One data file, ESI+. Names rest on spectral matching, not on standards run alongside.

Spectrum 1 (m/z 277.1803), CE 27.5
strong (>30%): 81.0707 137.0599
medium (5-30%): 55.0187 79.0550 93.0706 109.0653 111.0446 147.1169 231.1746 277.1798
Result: Ion formula C17H25O3+; adduct and structure open.
Fragment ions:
  277.1798 = C17H25O3+ precursor
  231.1746 = C16H23O+ (CH2O2 lost)
  147.1169 = C11H15+
  137.0599 = C8H9O2+
  111.0446 = C6H7O2+
  109.0653 = C7H9O+
  93.0706 = C7H9+
  81.0707 = C6H9+
  79.0550 = C6H7+
  55.0187 = C3H3O+

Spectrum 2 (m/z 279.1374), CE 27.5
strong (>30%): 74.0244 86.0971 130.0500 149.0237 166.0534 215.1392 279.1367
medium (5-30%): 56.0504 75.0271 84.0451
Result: Likely formula C11H22N2O4S ([M+H]+, ion C11H23N2O4S+). Class: Carboxylic acids and derivatives.
Fragment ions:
  279.1367 = C11H23N2O4S+ precursor
  215.1392 = C10H19N2O3+ (CH4OS lost)
  166.0534 = C5H12NO3S+
  149.0237 = C8H5O3+
  130.0500 = C5H8NO3+
  86.0971 = C5H12N+
  84.0451 = C4H6NO+
  74.0244 = C2H4NO2+
  56.0504 = C3H6N+
Possible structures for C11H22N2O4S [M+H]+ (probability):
  32% Ile-Met(O), CCC(C)C(N)C(=O)NC(CC[S+](C)[O-])C(=O)O
  9% CC(C)CC(N)C(=O)NC(CCS(C)=O)C(=O)O
  59% not listed

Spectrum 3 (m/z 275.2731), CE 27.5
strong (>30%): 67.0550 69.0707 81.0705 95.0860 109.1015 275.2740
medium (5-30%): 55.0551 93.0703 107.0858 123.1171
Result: Ion formula C20H35+; adduct and structure open.
Fragment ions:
  275.2740 = C20H35+ precursor
  123.1171 = C9H15+
  109.1015 = C8H13+
  107.0858 = C8H11+
  95.0860 = C7H11+
  93.0703 = C7H9+
  81.0705 = C6H9+
  69.0707 = C5H9+
  67.0550 = C5H7+
  55.0551 = C4H7+
Possible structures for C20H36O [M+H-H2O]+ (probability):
  6% icosa-9,11,14-trien-8-ol, CCCCCC=CCC=CC=CC(O)CCCCCCC
  4% 6R,7S-Epoxy-3Z,9Z-eicosadiene, CCC=CCC1OC1CC=CCCCCCCCCCC
  90% not listed

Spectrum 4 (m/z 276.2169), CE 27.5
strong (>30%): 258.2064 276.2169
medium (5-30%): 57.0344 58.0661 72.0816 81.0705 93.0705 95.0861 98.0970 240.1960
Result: Likely formula C14H29NO4 ([M+H]+, ion C14H30NO4+).
Fragment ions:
  276.2169 = C14H30NO4+ precursor
  258.2064 = C14H28NO3+ (H2O lost)
  240.1960 = C14H26NO2+ (2 H2O lost)
  98.0970 = C6H12N+
  95.0861 = C7H11+
  93.0705 = C7H9+
  81.0705 = C6H9+
  72.0816 = C4H10N+
  58.0661 = C3H8N+
  57.0344 = C3H5O+

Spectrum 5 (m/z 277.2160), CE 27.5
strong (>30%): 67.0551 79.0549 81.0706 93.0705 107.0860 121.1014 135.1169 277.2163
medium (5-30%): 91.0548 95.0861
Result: Ion formula C18H29O2+; adduct and structure open.
Fragment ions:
  277.2163 = C18H29O2+ precursor
  135.1169 = C10H15+
  121.1014 = C9H13+
  107.0860 = C8H11+
  95.0861 = C7H11+
  93.0705 = C7H9+
  91.0548 = C7H7+
  81.0706 = C6H9+
  79.0549 = C6H7+
  67.0551 = C5H7+

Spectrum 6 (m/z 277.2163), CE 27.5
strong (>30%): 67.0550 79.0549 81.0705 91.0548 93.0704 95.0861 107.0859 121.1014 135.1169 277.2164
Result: Ion formula C18H29O2+; adduct and structure open.
Fragment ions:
  277.2164 = C18H29O2+ precursor
  135.1169 = C10H15+
  121.1014 = C9H13+
  107.0859 = C8H11+
  95.0861 = C7H11+
  93.0704 = C7H9+
  91.0548 = C7H7+
  81.0705 = C6H9+
  79.0549 = C6H7+
  67.0550 = C5H7+

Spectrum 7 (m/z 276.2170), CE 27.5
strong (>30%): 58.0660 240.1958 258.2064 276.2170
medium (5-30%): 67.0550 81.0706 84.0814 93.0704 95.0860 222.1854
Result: Likely formula C14H29NO4 ([M+H]+, ion C14H30NO4+).
Fragment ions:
  276.2170 = C14H30NO4+ precursor
  258.2064 = C14H28NO3+ (H2O lost)
  240.1958 = C14H26NO2+ (2 H2O lost)
  222.1854 = C14H24NO+ (3 H2O lost)
  95.0860 = C7H11+
  93.0704 = C7H9+
  84.0814 = C5H10N+
  81.0706 = C6H9+
  67.0550 = C5H7+
  58.0660 = C3H8N+

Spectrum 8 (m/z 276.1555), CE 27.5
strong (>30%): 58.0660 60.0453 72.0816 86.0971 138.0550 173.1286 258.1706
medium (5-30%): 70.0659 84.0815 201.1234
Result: Likely formula C11H21N3O5 ([M+H]+, ion C11H22N3O5+).
Fragment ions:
  201.1234 = C9H17N2O3+ (C2H5NO2 lost)
  173.1286 = C8H17N2O2+
  138.0550 = C7H8NO2+
  86.0971 = C5H12N+
  84.0815 = C5H10N+
  72.0816 = C4H10N+
  70.0659 = C4H8N+
  60.0453 = C2H6NO+
  58.0660 = C3H8N+
Possible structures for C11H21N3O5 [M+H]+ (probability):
  15% Ser-Ile-Gly, CCC(C)C(NC(=O)C(N)CO)C(=O)NCC(=O)O
  3% Ser-Leu-Gly, CC(C)CC(NC(=O)C(N)CO)C(=O)NCC(=O)O
  82% not listed

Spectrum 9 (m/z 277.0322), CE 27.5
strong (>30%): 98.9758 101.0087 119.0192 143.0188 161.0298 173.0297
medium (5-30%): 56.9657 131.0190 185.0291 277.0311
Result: Not annotated.

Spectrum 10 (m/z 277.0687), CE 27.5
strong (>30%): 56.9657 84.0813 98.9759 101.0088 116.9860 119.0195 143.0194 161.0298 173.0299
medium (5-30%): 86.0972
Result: Unassigned.

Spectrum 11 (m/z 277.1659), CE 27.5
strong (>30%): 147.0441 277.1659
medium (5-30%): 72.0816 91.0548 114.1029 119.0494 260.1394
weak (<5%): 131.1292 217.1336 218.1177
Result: Putatively Coumaroyl agmatine (C14H20N4O2, [M+H]+): NC(N)=NCCCCNC(=O)C=Cc1ccc(O)cc1.
Fragment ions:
  277.1659 = C14H21N4O2+ precursor
  260.1394 = C14H18N3O2+ (NH3 lost)
  218.1177 = C13H16NO2+ (piece *CCCCNC(=O)C=Cc1ccc(O)cc1)
  217.1336 = C13H17N2O+ (CH4N2O lost)
  147.0441 = C9H7O2+ coumaroyl acylium
  131.1292 = C5H15N4+ (piece *NCCCCN=C(N)N)
  119.0494 = C8H7O+ (piece *C=Cc1ccc(O)cc1)
  114.1029 = C5H12N3+ (piece *CCCCN=C(N)N)
  91.0548 = C7H7+ benzyl/tropylium
  72.0816 = C4H10N+

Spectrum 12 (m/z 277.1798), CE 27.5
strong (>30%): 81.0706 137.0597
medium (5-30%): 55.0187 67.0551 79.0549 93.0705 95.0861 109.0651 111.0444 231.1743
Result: Ion formula C17H25O3+; adduct and structure open.
Fragment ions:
  231.1743 = C16H23O+ (CH2O2 lost)
  137.0597 = C8H9O2+
  111.0444 = C6H7O2+
  109.0651 = C7H9O+
  95.0861 = C7H11+
  93.0705 = C7H9+
  81.0706 = C6H9+
  79.0549 = C6H7+
  67.0551 = C5H7+
  55.0187 = C3H3O+
